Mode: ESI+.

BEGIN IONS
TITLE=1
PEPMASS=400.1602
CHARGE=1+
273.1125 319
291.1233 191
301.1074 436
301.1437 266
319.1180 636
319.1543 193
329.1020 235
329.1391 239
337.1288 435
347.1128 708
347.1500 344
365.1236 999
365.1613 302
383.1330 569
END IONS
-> Composition C18H26NO9+; not identified further. RT = 222 s.
Peak formulas, by exact mass: 273.1125: C16H17O4+; 291.1233: C16H19O5+; 301.1074: C17H17O5+ (CH9NO4 lost); 319.1180: C17H19O6+ (CH7NO3 lost); 329.1020: C18H17O6+ (H9NO3 lost); 337.1288: C17H21O7+ (CH5NO2 lost); 347.1128: C18H19O7+ (2 H2O + NH3 lost); 365.1236: C18H21O8+ (H2O + NH3 lost); 383.1330: C18H23O9+ (NH3 lost)

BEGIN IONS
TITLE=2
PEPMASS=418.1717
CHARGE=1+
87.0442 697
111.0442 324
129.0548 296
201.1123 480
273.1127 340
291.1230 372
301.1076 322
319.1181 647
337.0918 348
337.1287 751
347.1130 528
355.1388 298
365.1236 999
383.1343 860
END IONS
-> Ion C18H28NO10+, likely [M+NH4]+ of C18H24O10; structure open. RT = 222 s.
Peak formulas, by exact mass: 87.0442: C4H7O2+; 111.0442: C6H7O2+; 129.0548: C6H9O3+; 201.1123: C10H17O4+; 273.1127: C16H17O4+; 291.1230: C16H19O5+; 301.1076: C17H17O5+; 319.1181: C17H19O6+ (CH9NO4 lost); 337.0918: C16H17O8+ (C2H11NO2 lost); 337.1287: C17H21O7+ (CH7NO3 lost); 347.1130: C18H19O7+ (H9NO3 lost); 355.1388: C17H23O8+ (CH5NO2 lost); 365.1236: C18H21O8+ (2 H2O + NH3 lost); 383.1343: C18H23O9+ (H2O + NH3 lost)

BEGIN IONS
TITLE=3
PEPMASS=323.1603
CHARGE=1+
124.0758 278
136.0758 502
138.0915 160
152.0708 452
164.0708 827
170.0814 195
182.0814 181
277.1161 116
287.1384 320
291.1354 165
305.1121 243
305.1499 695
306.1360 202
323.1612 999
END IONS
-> Ion formula probably C16H23N2O5+. RT = 223 s.
Peak formulas, by exact mass: 124.0758: C7H10NO+; 136.0758: C8H10NO+; 138.0915: C8H12NO+; 152.0708: C8H10NO2+; 164.0708: C9H10NO2+; 170.0814: C8H12NO3+; 182.0814: C9H12NO3+; 287.1384: C16H19N2O3+ (2 H2O lost); 305.1499: C16H21N2O4+ (H2O lost); 323.1612: C16H23N2O5+ precursor

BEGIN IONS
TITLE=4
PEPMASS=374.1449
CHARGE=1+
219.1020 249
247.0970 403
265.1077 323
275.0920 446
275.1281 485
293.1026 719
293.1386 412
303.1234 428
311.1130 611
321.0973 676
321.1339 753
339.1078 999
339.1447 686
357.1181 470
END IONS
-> Ion C16H24NO9+, likely [M+NH4]+ of C16H20O9; structure open. RT = 223 s.
Peak formulas, by exact mass: 219.1020: C13H15O3+; 247.0970: C14H15O4+; 265.1077: C14H17O5+; 275.0920: C15H15O5+ (CH9NO4 lost); 293.1026: C15H17O6+ (CH7NO3 lost); 311.1130: C15H19O7+ (CH5NO2 lost); 321.0973: C16H17O7+ (2 H2O + NH3 lost); 339.1078: C16H19O8+ (H2O + NH3 lost); 357.1181: C16H21O9+ (NH3 lost)

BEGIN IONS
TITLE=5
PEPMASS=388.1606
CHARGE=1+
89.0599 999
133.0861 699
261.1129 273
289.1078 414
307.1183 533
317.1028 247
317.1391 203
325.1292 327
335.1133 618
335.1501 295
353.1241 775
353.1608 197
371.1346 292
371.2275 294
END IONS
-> Ion C17H26NO9+, likely [M+NH4]+ of C17H22O9; structure open. RT = 224 s.
Peak formulas, by exact mass: 89.0599: C4H9O2+; 133.0861: C6H13O3+; 261.1129: C15H17O4+; 289.1078: C16H17O5+ (CH9NO4 lost); 307.1183: C16H19O6+ (CH7NO3 lost); 317.1028: C17H17O6+ (H9NO3 lost); 325.1292: C16H21O7+ (CH5NO2 lost); 335.1133: C17H19O7+ (2 H2O + NH3 lost); 353.1241: C17H21O8+ (H2O + NH3 lost); 371.1346: C17H23O9+ (NH3 lost)

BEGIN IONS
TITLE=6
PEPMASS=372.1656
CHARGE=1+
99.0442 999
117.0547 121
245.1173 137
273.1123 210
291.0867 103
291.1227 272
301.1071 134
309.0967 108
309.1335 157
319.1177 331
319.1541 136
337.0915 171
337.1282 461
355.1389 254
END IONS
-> Composition C17H26NO8+; not identified further. RT = 225 s.
Peak formulas, by exact mass: 99.0442: C5H7O2+; 117.0547: C5H9O3+; 245.1173: C15H17O3+; 273.1123: C16H17O4+ (CH9NO4 lost); 291.0867: C15H15O6+ (C2H11NO2 lost); 291.1227: C16H19O5+ (CH7NO3 lost); 301.1071: C17H17O5+ (H9NO3 lost); 309.0967: C15H17O7+ (C2H9NO lost); 309.1335: C16H21O6+ (CH5NO2 lost); 319.1177: C17H19O6+ (2 H2O + NH3 lost); 337.1282: C17H21O7+ (H2O + NH3 lost); 355.1389: C17H23O8+ (NH3 lost)

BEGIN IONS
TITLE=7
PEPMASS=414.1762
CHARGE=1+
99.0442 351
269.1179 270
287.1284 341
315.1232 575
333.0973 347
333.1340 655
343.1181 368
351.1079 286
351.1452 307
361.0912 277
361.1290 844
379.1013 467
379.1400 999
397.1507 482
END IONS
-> Ion C19H28NO9+, likely [M+NH4]+ of C19H24O9; structure open. RT = 226 s.
Peak formulas, by exact mass: 99.0442: C5H7O2+; 269.1179: C17H17O3+; 287.1284: C17H19O4+; 315.1232: C18H19O5+ (CH9NO4 lost); 333.0973: C17H17O7+ (C2H11NO2 lost); 333.1340: C18H21O6+ (CH7NO3 lost); 343.1181: C19H19O6+ (H9NO3 lost); 351.1079: C17H19O8+ (C2H9NO lost); 351.1452: C18H23O7+ (CH5NO2 lost); 361.1290: C19H21O7+ (2 H2O + NH3 lost); 379.1400: C19H23O8+ (H2O + NH3 lost); 397.1507: C19H25O9+ (NH3 lost)

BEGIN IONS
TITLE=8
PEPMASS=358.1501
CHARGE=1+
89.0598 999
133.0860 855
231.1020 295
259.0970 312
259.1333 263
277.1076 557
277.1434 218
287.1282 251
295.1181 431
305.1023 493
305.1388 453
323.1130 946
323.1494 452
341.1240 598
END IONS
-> Ion C16H24NO8+, likely [M+NH4]+ of C16H20O8; structure open. RT = 226 s.
Peak formulas, by exact mass: 89.0598: C4H9O2+; 133.0860: C6H13O3+; 231.1020: C14H15O3+; 259.0970: C15H15O4+ (CH9NO4 lost); 277.1076: C15H17O5+ (CH7NO3 lost); 295.1181: C15H19O6+ (CH5NO2 lost); 305.1023: C16H17O6+ (2 H2O + NH3 lost); 323.1130: C16H19O7+ (H2O + NH3 lost); 341.1240: C16H21O8+ (NH3 lost)

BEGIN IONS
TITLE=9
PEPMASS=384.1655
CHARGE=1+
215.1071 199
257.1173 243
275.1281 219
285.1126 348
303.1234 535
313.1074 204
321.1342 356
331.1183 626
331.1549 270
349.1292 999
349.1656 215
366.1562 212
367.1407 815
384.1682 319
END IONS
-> Composition C18H26NO8+; not identified further. RT = 227 s.
Peak formulas, by exact mass: 215.1071: C14H15O2+; 257.1173: C16H17O3+; 275.1281: C16H19O4+; 285.1126: C17H17O4+ (CH9NO4 lost); 303.1234: C17H19O5+ (CH7NO3 lost); 313.1074: C18H17O5+ (H9NO3 lost); 321.1342: C17H21O6+ (CH5NO2 lost); 331.1183: C18H19O6+ (2 H2O + NH3 lost); 349.1292: C18H21O7+ (H2O + NH3 lost); 366.1562: C18H24NO7+ (H2O lost); 384.1682: C18H26NO8+ precursor

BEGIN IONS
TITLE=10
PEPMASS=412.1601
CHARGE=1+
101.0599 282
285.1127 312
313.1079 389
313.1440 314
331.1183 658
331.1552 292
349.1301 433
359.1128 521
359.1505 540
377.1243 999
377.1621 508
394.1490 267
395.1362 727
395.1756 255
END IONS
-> Composition C19H26NO9+; not identified further. RT = 227 s.
Peak formulas, by exact mass: 101.0599: C5H9O2+; 285.1127: C17H17O4+; 313.1079: C18H17O5+ (CH9NO4 lost); 331.1183: C18H19O6+ (CH7NO3 lost); 359.1128: C19H19O7+ (2 H2O + NH3 lost); 377.1243: C19H21O8+ (H2O + NH3 lost); 394.1490: C19H24NO8+ (H2O lost)

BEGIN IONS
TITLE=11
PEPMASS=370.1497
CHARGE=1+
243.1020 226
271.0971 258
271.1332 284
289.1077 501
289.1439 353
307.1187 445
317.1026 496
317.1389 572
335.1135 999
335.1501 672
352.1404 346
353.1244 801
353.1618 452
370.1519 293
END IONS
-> Composition C17H24NO8+; not identified further. RT = 227 s.
Peak formulas, by exact mass: 243.1020: C15H15O3+; 271.0971: C16H15O4+ (CH9NO4 lost); 289.1077: C16H17O5+ (CH7NO3 lost); 307.1187: C16H19O6+ (CH5NO2 lost); 317.1026: C17H17O6+ (2 H2O + NH3 lost); 335.1135: C17H19O7+ (H2O + NH3 lost); 352.1404: C17H22NO7+ (H2O lost); 353.1244: C17H21O8+ (NH3 lost); 370.1519: C17H24NO8+ precursor

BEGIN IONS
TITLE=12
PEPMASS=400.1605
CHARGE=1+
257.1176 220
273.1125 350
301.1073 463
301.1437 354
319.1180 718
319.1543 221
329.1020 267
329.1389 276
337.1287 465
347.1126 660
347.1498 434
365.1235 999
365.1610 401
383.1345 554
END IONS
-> Ion C18H26NO9+, likely [M+NH4]+ of C18H22O9; structure open. RT = 228 s.
Peak formulas, by exact mass: 257.1176: C16H17O3+; 273.1125: C16H17O4+; 301.1073: C17H17O5+ (CH9NO4 lost); 319.1180: C17H19O6+ (CH7NO3 lost); 329.1020: C18H17O6+ (H9NO3 lost); 337.1287: C17H21O7+ (CH5NO2 lost); 347.1126: C18H19O7+ (2 H2O + NH3 lost); 365.1235: C18H21O8+ (H2O + NH3 lost); 383.1345: C18H23O9+ (NH3 lost)

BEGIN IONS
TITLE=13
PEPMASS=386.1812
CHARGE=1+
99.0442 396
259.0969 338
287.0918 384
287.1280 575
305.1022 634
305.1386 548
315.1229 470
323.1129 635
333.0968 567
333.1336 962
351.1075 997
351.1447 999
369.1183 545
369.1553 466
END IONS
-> Ion C18H28NO8+, likely [M+NH4]+ of C18H24O8; structure open. RT = 228 s.
Peak formulas, by exact mass: 99.0442: C5H7O2+; 259.0969: C15H15O4+; 287.0918: C16H15O5+ (C2H13NO3 lost); 287.1280: C17H19O4+ (CH9NO4 lost); 305.1022: C16H17O6+ (C2H11NO2 lost); 305.1386: C17H21O5+ (CH7NO3 lost); 315.1229: C18H19O5+ (H9NO3 lost); 323.1129: C16H19O7+ (C2H9NO lost); 333.1336: C18H21O6+ (2 H2O + NH3 lost); 351.1447: C18H23O7+ (H2O + NH3 lost); 369.1553: C18H25O8+ (NH3 lost)

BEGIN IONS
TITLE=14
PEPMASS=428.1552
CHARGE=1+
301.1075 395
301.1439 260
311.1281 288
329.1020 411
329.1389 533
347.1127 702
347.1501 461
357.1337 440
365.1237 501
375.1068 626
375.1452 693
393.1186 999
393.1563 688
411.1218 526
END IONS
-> Ion C19H26NO10+, likely [M+NH4]+ of C19H22O10; structure open. RT = 228 s.
Peak formulas, by exact mass: 301.1075: C17H17O5+; 301.1439: C18H21O4+; 329.1020: C18H17O6+ (CH9NO4 lost); 347.1127: C18H19O7+ (CH7NO3 lost); 365.1237: C18H21O8+ (CH5NO2 lost); 375.1068: C19H19O8+ (2 H2O + NH3 lost); 393.1186: C19H21O9+ (H2O + NH3 lost)

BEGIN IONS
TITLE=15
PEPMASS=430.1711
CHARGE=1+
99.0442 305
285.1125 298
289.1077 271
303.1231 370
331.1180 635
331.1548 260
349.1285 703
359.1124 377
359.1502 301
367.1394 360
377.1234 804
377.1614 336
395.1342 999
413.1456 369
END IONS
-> Ion C19H28NO10+, likely [M+NH4]+ of C19H24O10; structure open. RT = 230 s.
Peak formulas, by exact mass: 99.0442: C5H7O2+; 285.1125: C17H17O4+; 289.1077: C16H17O5+; 303.1231: C17H19O5+; 331.1180: C18H19O6+ (CH9NO4 lost); 349.1285: C18H21O7+ (CH7NO3 lost); 359.1124: C19H19O7+ (H9NO3 lost); 367.1394: C18H23O8+ (CH5NO2 lost); 377.1234: C19H21O8+ (2 H2O + NH3 lost); 395.1342: C19H23O9+ (H2O + NH3 lost); 413.1456: C19H25O10+ (NH3 lost)

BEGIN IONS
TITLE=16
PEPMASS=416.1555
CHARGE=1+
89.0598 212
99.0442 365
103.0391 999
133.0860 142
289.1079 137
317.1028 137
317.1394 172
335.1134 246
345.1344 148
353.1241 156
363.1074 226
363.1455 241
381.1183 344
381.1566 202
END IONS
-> Ion C18H26NO10+, likely [M+NH4]+ of C18H22O10; structure open. RT = 232 s.
Peak formulas, by exact mass: 89.0598: C4H9O2+; 99.0442: C5H7O2+; 103.0391: C4H7O3+; 133.0860: C6H13O3+; 289.1079: C16H17O5+; 317.1028: C17H17O6+ (CH9NO4 lost); 335.1134: C17H19O7+ (CH7NO3 lost); 353.1241: C17H21O8+ (CH5NO2 lost); 363.1074: C18H19O8+ (2 H2O + NH3 lost); 381.1183: C18H21O9+ (H2O + NH3 lost)

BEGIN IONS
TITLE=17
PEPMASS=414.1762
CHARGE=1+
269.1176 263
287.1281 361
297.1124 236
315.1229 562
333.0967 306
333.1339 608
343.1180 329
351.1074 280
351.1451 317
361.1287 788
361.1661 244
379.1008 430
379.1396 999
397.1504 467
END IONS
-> Ion C19H28NO9+, likely [M+NH4]+ of C19H24O9; structure open. RT = 232 s.
Peak formulas, by exact mass: 269.1176: C17H17O3+; 287.1281: C17H19O4+; 297.1124: C18H17O4+; 315.1229: C18H19O5+ (CH9NO4 lost); 333.0967: C17H17O7+ (C2H11NO2 lost); 333.1339: C18H21O6+ (CH7NO3 lost); 343.1180: C19H19O6+ (H9NO3 lost); 351.1074: C17H19O8+ (C2H9NO lost); 351.1451: C18H23O7+ (CH5NO2 lost); 361.1287: C19H21O7+ (2 H2O + NH3 lost); 379.1396: C19H23O8+ (H2O + NH3 lost); 397.1504: C19H25O9+ (NH3 lost)

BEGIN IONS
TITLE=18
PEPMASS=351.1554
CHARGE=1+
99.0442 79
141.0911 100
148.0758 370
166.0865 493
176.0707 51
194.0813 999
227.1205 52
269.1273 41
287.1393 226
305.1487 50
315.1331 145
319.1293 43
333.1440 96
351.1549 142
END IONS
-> Ion C17H23N2O6+, likely [M+H]+ of C17H22N2O6; structure open. RT = 233 s.
Peak formulas, by exact mass: 99.0442: C5H7O2+; 141.0911: C8H13O2+; 148.0758: C9H10NO+; 166.0865: C9H12NO2+; 176.0707: C10H10NO2+; 194.0813: C10H12NO3+; 287.1393: C16H19N2O3+ (CH2O2 + H2O lost); 319.1293: C16H19N2O5+ (CH4O lost); 333.1440: C17H21N2O5+ (H2O lost); 351.1549: C17H23N2O6+ precursor

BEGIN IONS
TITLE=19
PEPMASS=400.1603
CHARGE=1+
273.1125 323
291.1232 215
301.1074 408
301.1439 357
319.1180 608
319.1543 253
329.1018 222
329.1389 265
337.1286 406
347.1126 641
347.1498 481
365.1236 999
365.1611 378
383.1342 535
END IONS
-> Ion C18H26NO9+, likely [M+NH4]+ of C18H22O9; structure open. RT = 234 s.
Peak formulas, by exact mass: 273.1125: C16H17O4+; 291.1232: C16H19O5+; 301.1074: C17H17O5+ (CH9NO4 lost); 319.1180: C17H19O6+ (CH7NO3 lost); 329.1018: C18H17O6+ (H9NO3 lost); 337.1286: C17H21O7+ (CH5NO2 lost); 347.1126: C18H19O7+ (2 H2O + NH3 lost); 365.1236: C18H21O8+ (H2O + NH3 lost); 383.1342: C18H23O9+ (NH3 lost)

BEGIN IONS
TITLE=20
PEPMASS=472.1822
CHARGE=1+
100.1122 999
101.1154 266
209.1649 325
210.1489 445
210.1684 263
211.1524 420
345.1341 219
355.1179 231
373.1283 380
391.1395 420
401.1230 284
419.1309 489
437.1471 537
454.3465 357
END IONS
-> Composition C21H30NO11+; not identified further. RT = 235 s.
Peak formulas, by exact mass: 210.1489: C12H20NO2+; 345.1341: C19H21O6+; 355.1179: C20H19O6+; 373.1283: C20H21O7+ (CH9NO4 lost); 391.1395: C20H23O8+ (CH7NO3 lost); 401.1230: C21H21O8+ (H9NO3 lost)

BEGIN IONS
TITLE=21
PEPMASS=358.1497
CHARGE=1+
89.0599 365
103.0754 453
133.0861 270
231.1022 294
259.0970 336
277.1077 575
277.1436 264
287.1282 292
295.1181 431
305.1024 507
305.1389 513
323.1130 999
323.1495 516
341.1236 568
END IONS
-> Composition C16H24NO8+; not identified further. RT = 236 s.
Peak formulas, by exact mass: 89.0599: C4H9O2+; 103.0754: C5H11O2+; 133.0861: C6H13O3+; 231.1022: C14H15O3+; 259.0970: C15H15O4+ (CH9NO4 lost); 277.1077: C15H17O5+ (CH7NO3 lost); 295.1181: C15H19O6+ (CH5NO2 lost); 305.1024: C16H17O6+ (2 H2O + NH3 lost); 323.1130: C16H19O7+ (H2O + NH3 lost); 341.1236: C16H21O8+ (NH3 lost)

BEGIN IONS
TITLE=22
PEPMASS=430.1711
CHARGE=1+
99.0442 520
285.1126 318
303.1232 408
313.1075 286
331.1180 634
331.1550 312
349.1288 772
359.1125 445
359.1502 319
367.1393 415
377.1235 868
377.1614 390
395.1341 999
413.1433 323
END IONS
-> Ion C19H28NO10+, likely [M+NH4]+ of C19H24O10; structure open. RT = 236 s.
Peak formulas, by exact mass: 99.0442: C5H7O2+; 285.1126: C17H17O4+; 303.1232: C17H19O5+; 313.1075: C18H17O5+; 331.1180: C18H19O6+ (CH9NO4 lost); 349.1288: C18H21O7+ (CH7NO3 lost); 359.1125: C19H19O7+ (H9NO3 lost); 367.1393: C18H23O8+ (CH5NO2 lost); 377.1235: C19H21O8+ (2 H2O + NH3 lost); 395.1341: C19H23O9+ (H2O + NH3 lost)

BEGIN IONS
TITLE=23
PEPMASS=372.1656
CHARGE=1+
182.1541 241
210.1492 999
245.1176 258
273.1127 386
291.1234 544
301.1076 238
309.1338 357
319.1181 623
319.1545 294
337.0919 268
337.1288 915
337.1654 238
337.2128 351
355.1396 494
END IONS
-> Composition C17H26NO8+; not identified further. RT = 237 s.
Peak formulas, by exact mass: 182.1541: C11H20NO+; 210.1492: C12H20NO2+; 245.1176: C15H17O3+; 273.1127: C16H17O4+ (CH9NO4 lost); 291.1234: C16H19O5+ (CH7NO3 lost); 301.1076: C17H17O5+ (H9NO3 lost); 309.1338: C16H21O6+ (CH5NO2 lost); 319.1181: C17H19O6+ (2 H2O + NH3 lost); 337.1288: C17H21O7+ (H2O + NH3 lost); 355.1396: C17H23O8+ (NH3 lost)

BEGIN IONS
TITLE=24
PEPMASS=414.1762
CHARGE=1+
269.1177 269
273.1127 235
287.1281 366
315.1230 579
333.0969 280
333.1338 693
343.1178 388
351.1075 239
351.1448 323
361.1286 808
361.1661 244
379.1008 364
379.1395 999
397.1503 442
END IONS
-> Ion C19H28NO9+, likely [M+NH4]+ of C19H24O9; structure open. RT = 238 s.
Peak formulas, by exact mass: 269.1177: C17H17O3+; 273.1127: C16H17O4+; 287.1281: C17H19O4+; 315.1230: C18H19O5+ (CH9NO4 lost); 333.0969: C17H17O7+ (C2H11NO2 lost); 333.1338: C18H21O6+ (CH7NO3 lost); 343.1178: C19H19O6+ (H9NO3 lost); 351.1075: C17H19O8+ (C2H9NO lost); 351.1448: C18H23O7+ (CH5NO2 lost); 361.1286: C19H21O7+ (2 H2O + NH3 lost); 379.1395: C19H23O8+ (H2O + NH3 lost); 397.1503: C19H25O9+ (NH3 lost)

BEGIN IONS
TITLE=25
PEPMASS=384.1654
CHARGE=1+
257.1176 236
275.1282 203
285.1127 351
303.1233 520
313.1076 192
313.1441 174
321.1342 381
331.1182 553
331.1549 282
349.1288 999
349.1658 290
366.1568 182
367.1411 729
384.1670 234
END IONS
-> Ion C18H26NO8+, likely [M+NH4]+ of C18H22O8; structure open. RT = 240 s.
Peak formulas, by exact mass: 257.1176: C16H17O3+; 275.1282: C16H19O4+; 285.1127: C17H17O4+ (CH9NO4 lost); 303.1233: C17H19O5+ (CH7NO3 lost); 313.1076: C18H17O5+ (H9NO3 lost); 321.1342: C17H21O6+ (CH5NO2 lost); 331.1182: C18H19O6+ (2 H2O + NH3 lost); 349.1288: C18H21O7+ (H2O + NH3 lost); 384.1670: C18H26NO8+ precursor

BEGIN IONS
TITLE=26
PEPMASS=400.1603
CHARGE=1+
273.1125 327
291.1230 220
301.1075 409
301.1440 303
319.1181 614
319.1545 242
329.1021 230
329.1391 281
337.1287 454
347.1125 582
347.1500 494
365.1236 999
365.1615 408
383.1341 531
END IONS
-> Ion C18H26NO9+, likely [M+NH4]+ of C18H22O9; structure open. RT = 240 s.
Peak formulas, by exact mass: 273.1125: C16H17O4+; 291.1230: C16H19O5+; 301.1075: C17H17O5+ (CH9NO4 lost); 319.1181: C17H19O6+ (CH7NO3 lost); 329.1021: C18H17O6+ (H9NO3 lost); 337.1287: C17H21O7+ (CH5NO2 lost); 347.1125: C18H19O7+ (2 H2O + NH3 lost); 365.1236: C18H21O8+ (H2O + NH3 lost); 383.1341: C18H23O9+ (NH3 lost)

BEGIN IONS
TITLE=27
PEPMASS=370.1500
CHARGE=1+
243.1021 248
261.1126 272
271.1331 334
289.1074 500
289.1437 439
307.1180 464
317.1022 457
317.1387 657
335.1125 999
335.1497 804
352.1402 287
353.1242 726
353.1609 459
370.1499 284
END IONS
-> Composition C17H24NO8+; not identified further. RT = 241 s.
Peak formulas, by exact mass: 243.1021: C15H15O3+; 261.1126: C15H17O4+; 289.1074: C16H17O5+ (CH7NO3 lost); 307.1180: C16H19O6+ (CH5NO2 lost); 317.1022: C17H17O6+ (2 H2O + NH3 lost); 335.1125: C17H19O7+ (H2O + NH3 lost); 352.1402: C17H22NO7+ (H2O lost); 353.1242: C17H21O8+ (NH3 lost); 370.1499: C17H24NO8+ precursor

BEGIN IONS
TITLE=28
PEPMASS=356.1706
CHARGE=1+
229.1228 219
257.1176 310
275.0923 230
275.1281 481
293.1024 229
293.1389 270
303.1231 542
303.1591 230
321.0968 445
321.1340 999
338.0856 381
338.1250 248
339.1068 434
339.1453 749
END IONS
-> Ion C17H26NO7+, likely [M+NH4]+ of C17H22O7; structure open. RT = 242 s.
Peak formulas, by exact mass: 229.1228: C15H17O2+; 257.1176: C16H17O3+ (CH9NO4 lost); 275.0923: C15H15O5+ (C2H11NO2 lost); 275.1281: C16H19O4+ (CH7NO3 lost); 293.1024: C15H17O6+ (C2H9NO lost); 293.1389: C16H21O5+ (CH5NO2 lost); 303.1231: C17H19O5+ (2 H2O + NH3 lost); 321.1340: C17H21O6+ (H2O + NH3 lost)

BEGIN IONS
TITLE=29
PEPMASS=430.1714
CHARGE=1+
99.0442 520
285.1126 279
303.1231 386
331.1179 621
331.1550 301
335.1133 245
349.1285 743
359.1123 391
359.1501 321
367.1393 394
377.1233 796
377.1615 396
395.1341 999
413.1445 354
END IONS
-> Ion C19H28NO10+, likely [M+NH4]+ of C19H24O10; structure open. RT = 242 s.
Peak formulas, by exact mass: 99.0442: C5H7O2+; 285.1126: C17H17O4+; 303.1231: C17H19O5+; 331.1179: C18H19O6+ (CH9NO4 lost); 335.1133: C17H19O7+ (C2H9NO3 lost); 349.1285: C18H21O7+ (CH7NO3 lost); 359.1123: C19H19O7+ (H9NO3 lost); 367.1393: C18H23O8+ (CH5NO2 lost); 377.1233: C19H21O8+ (2 H2O + NH3 lost); 395.1341: C19H23O9+ (H2O + NH3 lost); 413.1445: C19H25O10+ (NH3 lost)

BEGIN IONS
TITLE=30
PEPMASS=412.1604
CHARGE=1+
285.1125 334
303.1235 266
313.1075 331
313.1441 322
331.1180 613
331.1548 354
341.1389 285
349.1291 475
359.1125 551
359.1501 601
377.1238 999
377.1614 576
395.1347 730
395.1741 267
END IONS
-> Ion C19H26NO9+, likely [M+NH4]+ of C19H22O9; structure open. RT = 243 s.
Peak formulas, by exact mass: 285.1125: C17H17O4+; 303.1235: C17H19O5+; 313.1075: C18H17O5+ (CH9NO4 lost); 331.1180: C18H19O6+ (CH7NO3 lost); 349.1291: C18H21O7+ (CH5NO2 lost); 359.1125: C19H19O7+ (2 H2O + NH3 lost); 377.1238: C19H21O8+ (H2O + NH3 lost); 395.1347: C19H23O9+ (NH3 lost)

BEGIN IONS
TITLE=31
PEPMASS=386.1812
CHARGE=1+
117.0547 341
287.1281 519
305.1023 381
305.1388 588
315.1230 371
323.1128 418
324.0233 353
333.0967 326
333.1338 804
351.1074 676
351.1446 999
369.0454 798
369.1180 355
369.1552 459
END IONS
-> Ion C18H28NO8+, likely [M+NH4]+ of C18H24O8; structure open. RT = 245 s.
Peak formulas, by exact mass: 117.0547: C5H9O3+; 287.1281: C17H19O4+ (CH9NO4 lost); 305.1023: C16H17O6+ (C2H11NO2 lost); 305.1388: C17H21O5+ (CH7NO3 lost); 315.1230: C18H19O5+ (H9NO3 lost); 323.1128: C16H19O7+ (C2H9NO lost); 333.1338: C18H21O6+ (2 H2O + NH3 lost); 351.1446: C18H23O7+ (H2O + NH3 lost); 369.1552: C18H25O8+ (NH3 lost)

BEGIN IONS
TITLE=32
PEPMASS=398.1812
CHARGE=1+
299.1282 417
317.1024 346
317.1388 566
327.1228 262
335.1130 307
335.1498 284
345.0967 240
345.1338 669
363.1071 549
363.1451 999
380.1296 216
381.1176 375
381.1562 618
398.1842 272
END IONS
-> Ion C19H28NO8+, likely [M+NH4]+ of C19H24O8; structure open. RT = 246 s.
Peak formulas, by exact mass: 299.1282: C18H19O4+ (CH9NO4 lost); 317.1024: C17H17O6+ (C2H11NO2 lost); 317.1388: C18H21O5+ (CH7NO3 lost); 327.1228: C19H19O5+ (H9NO3 lost); 335.1130: C17H19O7+ (C2H9NO lost); 335.1498: C18H23O6+ (CH5NO2 lost); 345.1338: C19H21O6+ (2 H2O + NH3 lost); 363.1451: C19H23O7+ (H2O + NH3 lost); 398.1842: C19H28NO8+ precursor

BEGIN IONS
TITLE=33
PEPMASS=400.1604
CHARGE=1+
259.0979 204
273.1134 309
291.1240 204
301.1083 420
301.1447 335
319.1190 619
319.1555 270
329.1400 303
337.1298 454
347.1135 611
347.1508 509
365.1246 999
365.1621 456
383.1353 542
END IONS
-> Ion C18H26NO9+, likely [M+NH4]+ of C18H22O9; structure open. RT = 246 s.
Peak formulas, by exact mass: 273.1134: C16H17O4+; 291.1240: C16H19O5+; 301.1083: C17H17O5+ (CH9NO4 lost); 347.1135: C18H19O7+ (2 H2O + NH3 lost); 365.1246: C18H21O8+ (H2O + NH3 lost); 383.1353: C18H23O9+ (NH3 lost)

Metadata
Source given for the study: environmental samples
MS platform: Q Exactive
Study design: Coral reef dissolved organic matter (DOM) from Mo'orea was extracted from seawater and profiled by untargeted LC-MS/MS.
Material: seawater DOM (PPL extract)
Setting: coral reef, Mo'orea
Method: Q Exactive LC-MS/MS, PPL extract
Project: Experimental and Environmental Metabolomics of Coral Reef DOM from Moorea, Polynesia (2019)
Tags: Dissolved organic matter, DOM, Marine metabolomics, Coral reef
